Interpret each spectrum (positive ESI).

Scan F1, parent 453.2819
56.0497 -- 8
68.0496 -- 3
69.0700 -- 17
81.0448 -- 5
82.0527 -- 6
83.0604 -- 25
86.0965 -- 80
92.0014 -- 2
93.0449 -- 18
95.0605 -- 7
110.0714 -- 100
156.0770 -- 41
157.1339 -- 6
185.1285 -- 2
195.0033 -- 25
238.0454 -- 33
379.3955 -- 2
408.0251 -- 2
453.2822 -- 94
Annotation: Composition C21H37N6O5+; not identified further. tR 765 s. Energy setting: 53.
Annotated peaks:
- m/z 56.0497 C3H6N+
- m/z 69.0700 C5H9+
- m/z 81.0448 C4H5N2+
- m/z 83.0604 C4H7N2+
- m/z 86.0965 C5H12N+
- m/z 93.0449 C5H5N2+
- m/z 95.0605 C5H7N2+
- m/z 110.0714 C5H8N3+
- m/z 156.0770 C6H10N3O2+
- m/z 157.1339 C8H17N2O+
- m/z 238.0454 C9H8N3O5+
- m/z 453.2822 C21H37N6O5+ (precursor)

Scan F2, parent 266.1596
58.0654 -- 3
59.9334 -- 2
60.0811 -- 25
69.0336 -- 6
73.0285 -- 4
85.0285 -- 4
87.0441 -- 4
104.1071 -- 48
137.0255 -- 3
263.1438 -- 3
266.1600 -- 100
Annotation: Composition C11H24NO6+; not identified further. Class: Organooxygen compounds. tR 782 s. Energy setting: 53.
Annotated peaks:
- m/z 58.0654 C3H8N+
- m/z 60.0811 C3H10N+
- m/z 69.0336 C4H5O+
- m/z 73.0285 C3H5O2+
- m/z 85.0285 C4H5O2+
- m/z 87.0441 C4H7O2+
- m/z 104.1071 C5H14NO+
- m/z 266.1600 C11H24NO6+ (precursor)

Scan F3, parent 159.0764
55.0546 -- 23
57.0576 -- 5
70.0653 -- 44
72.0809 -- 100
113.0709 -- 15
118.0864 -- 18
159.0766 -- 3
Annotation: Composition C6H11N2O3+; not identified further. tR 753 s. Energy setting: 53.
Annotated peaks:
- m/z 55.0546 C4H7+
- m/z 70.0653 C4H8N+
- m/z 72.0809 C4H10N+
- m/z 113.0709 C5H9N2O+
- m/z 159.0766 C6H11N2O3+ (precursor)

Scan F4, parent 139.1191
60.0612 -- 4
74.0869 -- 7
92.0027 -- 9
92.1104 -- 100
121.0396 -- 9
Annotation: Unassigned. tR 779 s. Energy setting: 53.

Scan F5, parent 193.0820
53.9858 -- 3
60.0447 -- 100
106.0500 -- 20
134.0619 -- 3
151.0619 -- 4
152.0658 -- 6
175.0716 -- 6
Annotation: Composition C6H13N2O5+; not identified further. Class: Carboxylic acids and derivatives. May be an in-source fragment. tR 836 s. Energy setting: 53.
Annotated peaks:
- m/z 60.0447 C2H6NO+
- m/z 106.0500 C3H8NO3+
- m/z 175.0716 C6H11N2O4+

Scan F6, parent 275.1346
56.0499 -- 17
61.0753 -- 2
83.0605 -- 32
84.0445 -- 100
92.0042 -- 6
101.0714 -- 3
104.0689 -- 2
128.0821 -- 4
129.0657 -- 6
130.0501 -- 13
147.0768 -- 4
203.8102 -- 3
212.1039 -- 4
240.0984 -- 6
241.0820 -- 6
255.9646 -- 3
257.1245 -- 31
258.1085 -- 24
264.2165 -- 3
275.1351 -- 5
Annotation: Likely formula C10H18N4O5 ([M+H]+, ion C10H19N4O5+). tR 824 s. Energy setting: 53.
Annotated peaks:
- m/z 56.0499 C3H6N+
- m/z 83.0605 C4H7N2+
- m/z 84.0445 C4H6NO+
- m/z 128.0821 C5H10N3O+
- m/z 129.0657 C5H9N2O2+
- m/z 130.0501 C5H8NO3+
- m/z 147.0768 C5H11N2O3+
- m/z 240.0984 C10H14N3O4+
- m/z 257.1245 C10H17N4O4+
- m/z 258.1085 C10H16N3O5+
- m/z 275.1351 C10H19N4O5+ (precursor)
Chance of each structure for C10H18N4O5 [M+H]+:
- H-Gln-Gln-OH, NC(=O)CCC(N)C(=O)NC(CCC(N)=O)C(=O)O (18%)
- Glutaminyl-Gamma-glutamate, NC(=O)CCC(N)C(=O)NC(=O)CCC(N)C(=O)O (3%)
- other (79%)

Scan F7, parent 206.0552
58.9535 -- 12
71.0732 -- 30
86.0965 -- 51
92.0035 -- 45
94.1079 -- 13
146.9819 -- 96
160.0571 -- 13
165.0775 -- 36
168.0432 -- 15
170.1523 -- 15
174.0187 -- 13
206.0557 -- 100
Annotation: Composition C5H14NNaO4P+; not identified further. This ion alone may not settle the call. tR 871 s. Energy setting: 53.
Annotated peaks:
- m/z 86.0965 C5H12N+
- m/z 146.9819 C2H5NaO4P+
- m/z 168.0432 C4H11NO4P+
- m/z 206.0557 C5H14NNaO4P+ (precursor)

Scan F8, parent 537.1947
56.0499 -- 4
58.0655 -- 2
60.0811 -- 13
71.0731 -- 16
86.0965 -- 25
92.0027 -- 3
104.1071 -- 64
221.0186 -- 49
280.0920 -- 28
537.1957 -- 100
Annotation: Composition C16H40N2NaO12P2+; not identified further. tR 804 s. Energy setting: 53.
Annotated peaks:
- m/z 56.0499 C3H6N+
- m/z 60.0811 C3H10N+
- m/z 86.0965 C5H12N+
- m/z 104.1071 C5H14NO+
- m/z 280.0920 C8H20NNaO6P+
- m/z 537.1957 C16H40N2NaO12P2+ (precursor)
Chance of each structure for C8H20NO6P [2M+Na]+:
- Glycero-3-phosphocholine, C[N+](C)(C)CCOP(=O)([O-])OCC(O)CO (30%)
- other (70%)

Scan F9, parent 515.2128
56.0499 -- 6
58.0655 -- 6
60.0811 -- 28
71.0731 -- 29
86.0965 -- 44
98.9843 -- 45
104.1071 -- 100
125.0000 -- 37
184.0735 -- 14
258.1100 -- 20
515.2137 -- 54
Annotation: Composition C16H41N2O12P2+; not identified further. tR 804 s. Energy setting: 53.
Annotated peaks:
- m/z 56.0499 C3H6N+
- m/z 58.0655 C3H8N+
- m/z 60.0811 C3H10N+
- m/z 86.0965 C5H12N+
- m/z 98.9843 H4O4P+
- m/z 104.1071 C5H14NO+
- m/z 125.0000 C2H6O4P+
- m/z 184.0735 C5H15NO4P+
- m/z 258.1100 C8H21NO6P+
- m/z 515.2137 C16H41N2O12P2+ (precursor)
Chance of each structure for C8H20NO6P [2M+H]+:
- Glycero-3-phosphocholine, C[N+](C)(C)CCOP(=O)([O-])OCC(O)CO (30%)
- other (70%)

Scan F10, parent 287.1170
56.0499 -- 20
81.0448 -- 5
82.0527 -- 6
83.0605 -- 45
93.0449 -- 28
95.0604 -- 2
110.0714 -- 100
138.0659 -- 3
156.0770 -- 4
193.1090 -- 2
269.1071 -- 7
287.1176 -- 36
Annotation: Likely formula C11H18N4O3S ([M+H]+, ion C11H19N4O3S+). tR 868 s. Energy setting: 53.
Annotated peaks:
- m/z 56.0499 C3H6N+
- m/z 81.0448 C4H5N2+
- m/z 83.0605 C4H7N2+
- m/z 93.0449 C5H5N2+
- m/z 110.0714 C5H8N3+
- m/z 269.1071 C11H17N4O2S+
- m/z 287.1176 C11H19N4O3S+ (precursor)
Chance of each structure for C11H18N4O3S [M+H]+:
- Histidylmethionine, CSCCC(NC(=O)C(N)Cc1c[nH]cn1)C(=O)O (30%)
- methionylhistidine, CSCCC(N)C(=O)NC(Cc1cnc[nH]1)C(=O)O (5%)
- other (65%)

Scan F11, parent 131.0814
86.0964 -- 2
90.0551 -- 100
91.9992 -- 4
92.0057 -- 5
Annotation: Composition C5H11N2O2+; not identified further. tR 811 s. Energy setting: 53.
Annotated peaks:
- m/z 90.0551 C3H8NO2+

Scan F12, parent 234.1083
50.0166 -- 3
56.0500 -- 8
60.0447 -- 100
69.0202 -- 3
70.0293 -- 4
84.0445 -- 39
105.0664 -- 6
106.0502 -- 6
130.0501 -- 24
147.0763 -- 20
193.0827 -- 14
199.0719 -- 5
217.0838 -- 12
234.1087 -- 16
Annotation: Likely formula C8H15N3O5 ([M+H]+, ion C8H16N3O5+). Class: Carboxylic acids and derivatives. tR 836 s. Energy setting: 53.
Annotated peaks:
- m/z 56.0500 C3H6N+
- m/z 60.0447 C2H6NO+
- m/z 70.0293 C3H4NO+
- m/z 84.0445 C4H6NO+
- m/z 105.0664 C3H9N2O2+
- m/z 106.0502 C3H8NO3+
- m/z 130.0501 C5H8NO3+
- m/z 147.0763 C5H11N2O3+
- m/z 193.0827 C6H13N2O5+
- m/z 199.0719 C8H11N2O4+
- m/z 234.1087 C8H16N3O5+ (precursor)
Chance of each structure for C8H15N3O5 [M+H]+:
- Ser-Gln, NC(=O)CCC(NC(=O)C(N)CO)C(=O)O (31%)
- Serinyl-Gamma-glutamate, NC(CCC(=O)NC(=O)C(N)CO)C(=O)O (4%)
- other (65%)

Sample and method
MS platform: Thermo Q Exactive Orbitrap
Sample metadata: run type: pooled QC; treatment group: Quality Control; material: Duodenum; chromatography: HILIC; Merck SeQuant ZIC-HILIC (150 x 2.1 mm, 5 µm); sample source: Quality Control
Project: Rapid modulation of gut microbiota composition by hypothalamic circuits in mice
